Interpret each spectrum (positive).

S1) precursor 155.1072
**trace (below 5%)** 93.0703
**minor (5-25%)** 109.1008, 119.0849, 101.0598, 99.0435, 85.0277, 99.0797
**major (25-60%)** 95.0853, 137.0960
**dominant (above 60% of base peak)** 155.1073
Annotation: Composition C9H15O2+; not identified further. Confidence 1.00. Retention time: 228 s.
Assigned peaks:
155.1073 C9H15O2+ precursor
137.0960 C9H13O+ loss of H2O
119.0849 C9H11+ loss of 2 H2O
109.1008 C8H13+ loss of CH2O2
101.0598 C5H9O2+ loss of C4H6
99.0797 C6H11O+ loss of C3H4O
99.0435 C5H7O2+ loss of C4H8
95.0853 C7H11+ loss of C2H4O2
93.0703 C7H9+ loss of C2H6O2
85.0277 C4H5O2+ loss of C5H10

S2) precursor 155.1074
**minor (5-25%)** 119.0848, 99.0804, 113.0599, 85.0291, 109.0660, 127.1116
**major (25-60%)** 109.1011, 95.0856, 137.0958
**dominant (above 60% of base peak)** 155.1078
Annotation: Composition C9H15O2+; not identified further. Confidence 1.00. Retention time: 230 s.
Assigned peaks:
155.1078 C9H15O2+ precursor
137.0958 C9H13O+ loss of H2O
127.1116 C8H15O+ loss of CO
119.0848 C9H11+ loss of 2 H2O
113.0599 C6H9O2+ loss of C3H6
109.1011 C8H13+ loss of CH2O2
99.0804 C6H11O+ loss of C3H4O
95.0856 C7H11+ loss of C2H4O2
85.0291 C4H5O2+ loss of C5H10

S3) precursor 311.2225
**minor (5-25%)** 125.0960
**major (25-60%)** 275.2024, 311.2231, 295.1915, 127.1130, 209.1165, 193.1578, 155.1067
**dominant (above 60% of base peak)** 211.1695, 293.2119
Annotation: Composition C18H31O4+; not identified further. Confidence 0.99. Retention time: 246 s.
Assigned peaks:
295.1915 C17H27O4+ loss of CH4
293.2119 C18H29O3+ loss of H2O
275.2024 C18H27O2+ loss of 2 H2O
211.1695 C13H23O2+ loss of C5H8O2
209.1165 C12H17O3+ loss of C6H14O
193.1578 C13H21O+ loss of C5H10O3
155.1067 C9H15O2+ loss of C9H16O2
125.0960 C8H13O+ loss of C10H18O3

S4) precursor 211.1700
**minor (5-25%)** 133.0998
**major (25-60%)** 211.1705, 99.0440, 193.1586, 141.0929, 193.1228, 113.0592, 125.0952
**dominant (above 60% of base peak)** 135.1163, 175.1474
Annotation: Composition C13H23O2+; not identified further. Confidence 0.99. Retention time: 253 s.
Assigned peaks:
211.1705 C13H23O2+ precursor
193.1586 C13H21O+ loss of H2O
175.1474 C13H19+ loss of 2 H2O
135.1163 C10H15+ loss of C3H8O2
125.0952 C8H13O+ loss of C5H10O
113.0592 C6H9O2+ loss of C7H14
99.0440 C5H7O2+ loss of C8H16
Chance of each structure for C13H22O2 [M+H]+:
0.13 Octahydro-2,5,5,8a-tetramethyl-7H-1-benzopyran-7-one, CC1CCC2C(C)(C)CC(=O)CC2(C)O1
0.06 2,6,6,10-tetramethyl-1-oxaspiro[4.5]dec-9-en-7-ol, CC1=CCC(O)C(C)(C)C12CCC(C)O2
0.05 2,6,6,10-tetramethyl-1-oxaspiro[4.5]decan-9-one, CC1CCC2(O1)C(C)C(=O)CCC2(C)C
0.76 none of these

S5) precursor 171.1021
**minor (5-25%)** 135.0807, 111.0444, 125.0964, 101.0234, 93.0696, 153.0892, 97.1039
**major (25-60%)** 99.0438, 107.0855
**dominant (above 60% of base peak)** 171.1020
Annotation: Composition C9H15O3+; not identified further. Confidence 0.98. Retention time: 254 s.
Assigned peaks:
171.1020 C9H15O3+ precursor
135.0807 C9H11O+ loss of 2 H2O
125.0964 C8H13O+ loss of CH2O2
111.0444 C6H7O2+ loss of C3H8O
107.0855 C8H11+ loss of CH2O2 + H2O
101.0234 C4H5O3+ loss of C5H10
99.0438 C5H7O2+ loss of C4H8O
93.0696 C7H9+ loss of C2H6O3

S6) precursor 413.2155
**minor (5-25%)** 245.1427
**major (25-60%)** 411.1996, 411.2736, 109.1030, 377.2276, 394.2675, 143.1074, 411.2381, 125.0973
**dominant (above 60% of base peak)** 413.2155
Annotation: No confident match or formula. Retention time: 256 s.

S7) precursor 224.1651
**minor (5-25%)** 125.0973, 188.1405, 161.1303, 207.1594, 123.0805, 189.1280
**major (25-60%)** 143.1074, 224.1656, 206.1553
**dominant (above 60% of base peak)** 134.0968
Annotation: Composition C13H22NO2+; not identified further. Confidence 0.97. Retention time: 259 s.
Assigned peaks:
224.1656 C13H22NO2+ precursor
206.1553 C13H20NO+ loss of H2O
189.1280 C13H17O+ loss of H2O + NH3
143.1074 C8H15O2+ loss of C5H7N
134.0968 C9H12N+ loss of C4H10O2
123.0805 C8H11O+ loss of C5H11NO

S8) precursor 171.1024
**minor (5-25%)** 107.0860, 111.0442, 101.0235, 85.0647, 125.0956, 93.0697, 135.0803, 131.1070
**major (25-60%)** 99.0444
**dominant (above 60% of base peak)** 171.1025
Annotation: Composition C9H15O3+; not identified further. Confidence 1.00. Retention time: 262 s.
Assigned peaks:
171.1025 C9H15O3+ precursor
135.0803 C9H11O+ loss of 2 H2O
125.0956 C8H13O+ loss of CH2O2
111.0442 C6H7O2+ loss of C3H8O
107.0860 C8H11+ loss of CH2O2 + H2O
101.0235 C4H5O3+ loss of C5H10
99.0444 C5H7O2+ loss of C4H8O
93.0697 C7H9+ loss of C2H6O3
85.0647 C5H9O+ loss of C4H6O2

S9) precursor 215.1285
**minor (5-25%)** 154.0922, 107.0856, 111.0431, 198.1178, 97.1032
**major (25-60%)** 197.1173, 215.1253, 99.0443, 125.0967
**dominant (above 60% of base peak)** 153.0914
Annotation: Composition C11H19O4+; not identified further. Confidence 0.99. Retention time: 266 s.
Assigned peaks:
215.1253 C11H19O4+ precursor
197.1173 C11H17O3+ loss of H2O
153.0914 C9H13O2+ loss of C2H6O2
125.0967 C8H13O+ loss of C3H6O3
111.0431 C6H7O2+ loss of C5H12O2
107.0856 C8H11+ loss of C3H8O4
99.0443 C5H7O2+ loss of C6H12O2

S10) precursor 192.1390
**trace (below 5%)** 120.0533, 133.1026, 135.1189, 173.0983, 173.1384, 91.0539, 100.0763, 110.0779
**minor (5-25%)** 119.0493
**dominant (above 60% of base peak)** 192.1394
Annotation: Composition C12H18NO+; not identified further. Likely class: Benzene and substituted derivatives. Confidence 1.00. Retention time: 271 s.
Assigned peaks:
192.1394 C12H18NO+ precursor
119.0493 C8H7O+ loss of C4H11N
100.0763 C5H10NO+ loss of C7H8
91.0539 C7H7+ loss of C5H11NO

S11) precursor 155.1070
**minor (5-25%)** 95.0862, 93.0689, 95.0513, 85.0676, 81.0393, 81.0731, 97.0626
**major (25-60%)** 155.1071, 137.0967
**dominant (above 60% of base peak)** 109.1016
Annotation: C9H15O2+; most likely C9H14O2 as [M+H]+. No structure assigned. Confidence 0.95. Retention time: 275 s.
Assigned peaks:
155.1071 C9H15O2+ precursor
137.0967 C9H13O+ loss of H2O
109.1016 C8H13+ loss of CH2O2
95.0862 C7H11+ loss of C2H4O2
93.0689 C7H9+ loss of C2H6O2
Chance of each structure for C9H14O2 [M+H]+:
0.43 2-nonen-4-olide, CCCCCC1C=CC(=O)O1
0.05 2-butan-2-yl-2,3-dihydropyran-6-one, CCC(C)C1CC=CC(=O)O1
0.03 2-butyl-3-methyl-2H-furan-5-one, CCCCC1OC(=O)C=C1C
0.49 none of these

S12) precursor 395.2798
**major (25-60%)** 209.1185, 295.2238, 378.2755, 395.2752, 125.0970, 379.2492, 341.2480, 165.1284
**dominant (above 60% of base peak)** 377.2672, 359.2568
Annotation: Composition C23H39O5+; not identified further. Confidence 0.91. Retention time: 299 s.
Assigned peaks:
395.2752 C23H39O5+ precursor
379.2492 C22H35O5+ loss of CH4
378.2755 C23H38O4+•
377.2672 C23H37O4+ loss of H2O
359.2568 C23H35O3+ loss of 2 H2O
341.2480 C23H33O2+ loss of 3 H2O
209.1185 C12H17O3+ loss of C11H22O2
165.1284 C11H17O+
125.0970 C8H13O+

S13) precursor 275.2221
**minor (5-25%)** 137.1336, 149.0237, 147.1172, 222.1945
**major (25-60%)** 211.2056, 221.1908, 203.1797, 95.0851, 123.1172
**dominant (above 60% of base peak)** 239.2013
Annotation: C15H31O4+; most likely C15H30O4 as [M+H]+. No structure assigned. Confidence 0.95. Retention time: 312 s.
Assigned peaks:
239.2013 C15H27O2+ loss of 2 H2O
221.1908 C15H25O+ loss of 3 H2O
211.2056 C14H27O+ loss of CH2O2 + H2O
203.1797 C15H23+ loss of H8O4
147.1172 C11H15+ loss of C4H16O4
123.1172 C9H15+ loss of C6H16O4
95.0851 C7H11+ loss of C8H20O4

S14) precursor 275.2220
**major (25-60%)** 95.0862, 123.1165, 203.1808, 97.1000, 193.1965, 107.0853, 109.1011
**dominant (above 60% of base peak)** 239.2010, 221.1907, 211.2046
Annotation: C15H31O4+; most likely C15H30O4 as [M+H]+. No structure assigned. Confidence 0.98. Retention time: 313 s.
Assigned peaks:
239.2010 C15H27O2+ loss of 2 H2O
221.1907 C15H25O+ loss of 3 H2O
211.2046 C14H27O+ loss of CH2O2 + H2O
123.1165 C9H15+ loss of C6H16O4
109.1011 C8H13+ loss of C7H18O4
107.0853 C8H11+ loss of C7H20O4
95.0862 C7H11+ loss of C8H20O4

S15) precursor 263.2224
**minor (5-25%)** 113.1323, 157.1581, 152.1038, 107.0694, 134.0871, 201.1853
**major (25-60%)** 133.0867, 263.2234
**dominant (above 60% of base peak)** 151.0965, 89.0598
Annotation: C14H31O4+; most likely C14H30O4 as [M+H]+. No structure assigned. Likely class: Organooxygen compounds. Confidence 0.95. Retention time: 325 s.
Assigned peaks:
263.2234 C14H31O4+ precursor
201.1853 C12H25O2+ loss of C2H6O2
157.1581 C10H21O+ loss of C4H10O3
151.0965 C6H15O4+ loss of C8H16
113.1323 C8H17+ loss of C6H14O4
107.0694 C4H11O3+ loss of C10H20O
Chance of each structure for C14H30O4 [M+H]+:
0.50 2-[2-(2-octoxyethoxy)ethoxy]ethanol, CCCCCCCCOCCOCCOCCO
0.04 2-[2-[2-(2-ethylhexoxy)ethoxy]ethoxy]ethanol, CCCCC(CC)COCCOCCOCCO
0.46 none of these

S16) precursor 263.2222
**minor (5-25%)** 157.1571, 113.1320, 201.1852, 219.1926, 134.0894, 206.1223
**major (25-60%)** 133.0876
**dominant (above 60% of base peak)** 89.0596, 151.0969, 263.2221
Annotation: C14H31O4+; most likely C14H30O4 as [M+H]+. No structure assigned. Likely class: Organooxygen compounds. Confidence 0.94. Retention time: 327 s.
Assigned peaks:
263.2221 C14H31O4+ precursor
201.1852 C12H25O2+ loss of C2H6O2
151.0969 C6H15O4+ loss of C8H16
113.1320 C8H17+ loss of C6H14O4
Chance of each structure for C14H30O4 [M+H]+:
0.50 2-[2-(2-octoxyethoxy)ethoxy]ethanol, CCCCCCCCOCCOCCOCCO
0.04 2-[2-[2-(2-ethylhexoxy)ethoxy]ethoxy]ethanol, CCCCC(CC)COCCOCCOCCO
0.46 none of these

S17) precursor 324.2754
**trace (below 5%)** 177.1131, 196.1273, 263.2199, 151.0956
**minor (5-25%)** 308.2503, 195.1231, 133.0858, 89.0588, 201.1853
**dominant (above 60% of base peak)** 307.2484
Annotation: C16H38NO5+; most likely C16H34O5 as [M+NH4]+. No structure assigned. Confidence 0.98. Retention time: 328 s.
Assigned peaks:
307.2484 C16H35O5+ loss of NH3
195.1231 C8H19O5+ loss of C8H19N
133.0858 C6H13O3+ loss of C10H25NO2
89.0588 C4H9O2+
Chance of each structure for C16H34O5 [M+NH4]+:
0.47 CCCCCCCCOCCOCCOCCOCCO
0.11 2-[2-[2-[2-(6-methylheptoxy)ethoxy]ethoxy]ethoxy]ethanol, CC(C)CCCCCOCCOCCOCCOCCO
0.09 2-[2-[2-[2-(5-methylheptoxy)ethoxy]ethoxy]ethoxy]ethanol, CCC(C)CCCCOCCOCCOCCOCCO
0.06 2-[2-[2-[2-(3-methylheptoxy)ethoxy]ethoxy]ethoxy]ethanol, CCCCC(C)CCOCCOCCOCCOCCO
0.27 none of these

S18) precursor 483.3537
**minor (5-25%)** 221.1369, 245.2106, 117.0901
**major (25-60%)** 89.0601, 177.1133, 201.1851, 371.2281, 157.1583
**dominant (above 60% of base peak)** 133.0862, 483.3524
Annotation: C24H51O9+; most likely C24H50O9 as [M+H]+. No structure assigned. Likely class: Organooxygen compounds. Confidence 0.97. Retention time: 334 s.
Assigned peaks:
483.3524 C24H51O9+ precursor
371.2281 C16H35O9+ loss of C8H16
245.2106 C14H29O3+
201.1851 C12H25O2+
177.1133 C8H17O4+
157.1583 C10H21O+
133.0862 C6H13O3+
117.0901 C6H13O2+
89.0601 C4H9O2+
Chance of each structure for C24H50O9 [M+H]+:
0.27 CCCCCCCCOCCOCCOCCOCCOCCOCCOCCOCCO
0.73 none of these

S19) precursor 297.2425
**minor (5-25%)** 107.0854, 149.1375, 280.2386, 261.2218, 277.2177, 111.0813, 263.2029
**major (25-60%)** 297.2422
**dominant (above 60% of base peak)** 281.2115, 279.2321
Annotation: Composition C18H33O3+; not identified further. Confidence 0.99. Retention time: 337 s.
Assigned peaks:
297.2422 C18H33O3+ precursor
281.2115 C17H29O3+ loss of CH4
279.2321 C18H31O2+ loss of H2O
261.2218 C18H29O+ loss of 2 H2O
111.0813 C7H11O+ loss of C11H22O2
107.0854 C8H11+ loss of C10H22O3

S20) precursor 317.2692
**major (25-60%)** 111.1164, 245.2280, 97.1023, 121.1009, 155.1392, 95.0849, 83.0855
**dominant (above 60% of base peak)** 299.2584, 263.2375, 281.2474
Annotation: C18H37O4+; most likely C18H36O4 as [M+H]+. No structure assigned. Confidence 1.00. Retention time: 347 s.
Assigned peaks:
299.2584 C18H35O3+ loss of H2O
281.2474 C18H33O2+ loss of 2 H2O
263.2375 C18H31O+ loss of 3 H2O
245.2280 C18H29+ loss of H8O4
121.1009 C9H13+ loss of C9H24O4
111.1164 C8H15+
95.0849 C7H11+
83.0855 C6H11+
Chance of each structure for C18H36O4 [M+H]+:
0.29 9,10-Dihydroxystearic acid, CCCCCCCCC(O)C(O)CCCCCCCC(=O)O
0.04 9,18-dihydroxyoctadecanoic acid, O=C(O)CCCCCCCC(O)CCCCCCCCCO
0.04 3,18-dihydroxyoctadecanoate, O=C(O)CC(O)CCCCCCCCCCCCCCCO
0.63 none of these

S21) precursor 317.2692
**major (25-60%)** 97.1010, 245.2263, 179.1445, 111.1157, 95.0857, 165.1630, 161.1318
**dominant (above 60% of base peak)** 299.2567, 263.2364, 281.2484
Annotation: C18H37O4+; most likely C18H36O4 as [M+H]+. No structure assigned. Likely class: Fatty Acyls. Confidence 1.00. Retention time: 349 s.
Assigned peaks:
299.2567 C18H35O3+ loss of H2O
281.2484 C18H33O2+ loss of 2 H2O
263.2364 C18H31O+ loss of 3 H2O
245.2263 C18H29+ loss of H8O4
165.1630 C12H21+ loss of C6H16O4
161.1318 C12H17+ loss of C6H20O4
97.1010 C7H13+
95.0857 C7H11+
Chance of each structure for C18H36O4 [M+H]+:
0.16 9,10-Dihydroxystearic acid, CCCCCCCCC(O)C(O)CCCCCCCC(=O)O
0.05 10,18-dihydroxyoctadecanoic acid, O=C(O)CCCCCCCCC(O)CCCCCCCCO
0.04 10,11-dihydroxy stearic acid, CCCCCCCC(O)C(O)CCCCCCCCC(=O)O
0.04 9,12-dihydroxy stearic acid, CCCCCCC(O)CCC(O)CCCCCCCC(=O)O
0.03 12,13-dihydroxy stearic acid, CCCCCC(O)C(O)CCCCCCCCCCC(=O)O
0.68 none of these

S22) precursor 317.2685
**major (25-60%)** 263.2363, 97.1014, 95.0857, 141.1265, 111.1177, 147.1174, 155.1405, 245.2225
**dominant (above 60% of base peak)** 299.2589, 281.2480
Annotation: Composition C18H37O4+; not identified further. Likely class: Fatty Acyls. Confidence 0.99. Retention time: 356 s.
Assigned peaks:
299.2589 C18H35O3+ loss of H2O
281.2480 C18H33O2+ loss of 2 H2O
263.2363 C18H31O+ loss of 3 H2O
147.1174 C11H15+ loss of C7H22O4
141.1265 C9H17O+ loss of C9H20O3
111.1177 C8H15+
97.1014 C7H13+
95.0857 C7H11+

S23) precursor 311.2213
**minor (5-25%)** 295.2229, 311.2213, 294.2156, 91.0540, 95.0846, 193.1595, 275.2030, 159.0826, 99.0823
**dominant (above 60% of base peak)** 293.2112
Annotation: Composition C18H31O4+; not identified further. Confidence 0.96. Retention time: 358 s.
Assigned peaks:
311.2213 C18H31O4+ precursor
293.2112 C18H29O3+ loss of H2O
193.1595 C13H21O+ loss of C5H10O3
95.0846 C7H11+
91.0540 C7H7+

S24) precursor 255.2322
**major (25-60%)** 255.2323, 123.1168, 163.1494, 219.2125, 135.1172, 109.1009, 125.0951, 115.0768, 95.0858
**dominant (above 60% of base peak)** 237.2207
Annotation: Composition C16H31O2+; not identified further. Confidence 1.00. Retention time: 360 s.
Assigned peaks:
255.2323 C16H31O2+ precursor
237.2207 C16H29O+ loss of H2O
135.1172 C10H15+ loss of C6H16O2
125.0951 C8H13O+ loss of C8H18O
123.1168 C9H15+ loss of C7H16O2
109.1009 C8H13+ loss of C8H18O2
95.0858 C7H11+ loss of C9H20O2

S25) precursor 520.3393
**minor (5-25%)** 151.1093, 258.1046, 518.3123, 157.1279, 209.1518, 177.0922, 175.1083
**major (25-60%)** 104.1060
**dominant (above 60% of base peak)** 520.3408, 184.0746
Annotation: Level 3: LPC 18:2 | C26H50NO7P | [M+H]+. The chain is known only by its carbons and double bonds. Retention time: 360 s.
Assigned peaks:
520.3408 C26H51NO7P+ precursor
177.0922 C11H13O2+
104.1060 C5H14NO+

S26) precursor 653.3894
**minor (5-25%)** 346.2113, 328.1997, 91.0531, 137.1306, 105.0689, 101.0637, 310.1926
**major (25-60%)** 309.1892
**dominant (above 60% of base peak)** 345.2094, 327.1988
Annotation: Composition C36H61O6S2+; not identified further. Confidence 0.95. Retention time: 360 s.
Assigned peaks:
345.2094 C18H33O4S+
327.1988 C18H31O3S+
309.1892 C18H29O2S+
105.0689 C8H9+

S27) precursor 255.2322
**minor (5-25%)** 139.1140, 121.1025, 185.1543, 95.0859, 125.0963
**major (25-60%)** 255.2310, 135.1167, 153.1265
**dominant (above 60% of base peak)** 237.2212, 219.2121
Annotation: Composition C16H31O2+; not identified further. Confidence 1.00. Retention time: 361 s.
Assigned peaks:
255.2310 C16H31O2+ precursor
237.2212 C16H29O+ loss of H2O
219.2121 C16H27+ loss of 2 H2O
185.1543 C11H21O2+ loss of C5H10
153.1265 C10H17O+ loss of C6H14O
135.1167 C10H15+ loss of C6H16O2
125.0963 C8H13O+ loss of C8H18O
95.0859 C7H11+ loss of C9H20O2

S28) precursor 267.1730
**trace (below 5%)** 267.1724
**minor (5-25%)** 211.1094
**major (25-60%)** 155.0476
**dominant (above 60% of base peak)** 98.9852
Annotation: C12H27O4P, seen as [M+H]+; assigned to Tributyl phosphate, CCCCOP(=O)(OCCCC)OCCCC. Confidence 0.92. Retention time: 362 s.
Assigned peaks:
267.1724 C12H28O4P+ precursor
211.1094 C8H20O4P+ (piece *OP(=O)(OCCCC)OCCCC)
155.0476 C4H12O4P+ loss of C8H16
98.9852 H4O4P+ loss of C12H24
Chance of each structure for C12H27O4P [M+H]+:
0.92 Tributyl phosphate, CCCCOP(=O)(OCCCC)OCCCC
0.08 none of these

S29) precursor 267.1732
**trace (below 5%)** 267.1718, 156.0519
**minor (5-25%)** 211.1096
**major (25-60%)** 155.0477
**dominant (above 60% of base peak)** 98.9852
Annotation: C12H27O4P, seen as [M+H]+; assigned to Tributyl phosphate, CCCCOP(=O)(OCCCC)OCCCC. Likely class: Organic phosphoric acids and derivatives. Confidence 0.92. Retention time: 366 s.
Assigned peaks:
267.1718 C12H28O4P+ precursor
211.1096 C8H20O4P+ (piece *OP(=O)(OCCCC)OCCCC)
155.0477 C4H12O4P+ loss of C8H16
98.9852 H4O4P+ loss of C12H24
Chance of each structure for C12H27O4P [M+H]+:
0.92 Tributyl phosphate, CCCCOP(=O)(OCCCC)OCCCC
0.08 none of these

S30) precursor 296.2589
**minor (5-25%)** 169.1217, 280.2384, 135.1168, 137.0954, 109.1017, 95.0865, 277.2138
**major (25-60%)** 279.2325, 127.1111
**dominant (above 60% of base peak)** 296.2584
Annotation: Composition C18H34NO2+; not identified further. Confidence 1.00. Retention time: 367 s.
Assigned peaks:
296.2584 C18H34NO2+ precursor
279.2325 C18H31O2+ loss of NH3
169.1217 C10H17O2+ loss of C8H17N
137.0954 C9H13O+ loss of C9H21NO
135.1168 C10H15+ loss of C8H19NO2
127.1111 C8H15O+ loss of C10H19NO
109.1017 C8H13+ loss of C10H21NO2
95.0865 C7H11+

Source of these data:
Listed for the study as a whole: Homo sapiens, environmental samples
Mass spectrometer: maXis
Preparation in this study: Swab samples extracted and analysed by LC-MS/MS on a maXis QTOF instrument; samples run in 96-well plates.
Sample: material: house wall surface
Study: Amazon skin and environmental samples
Accession: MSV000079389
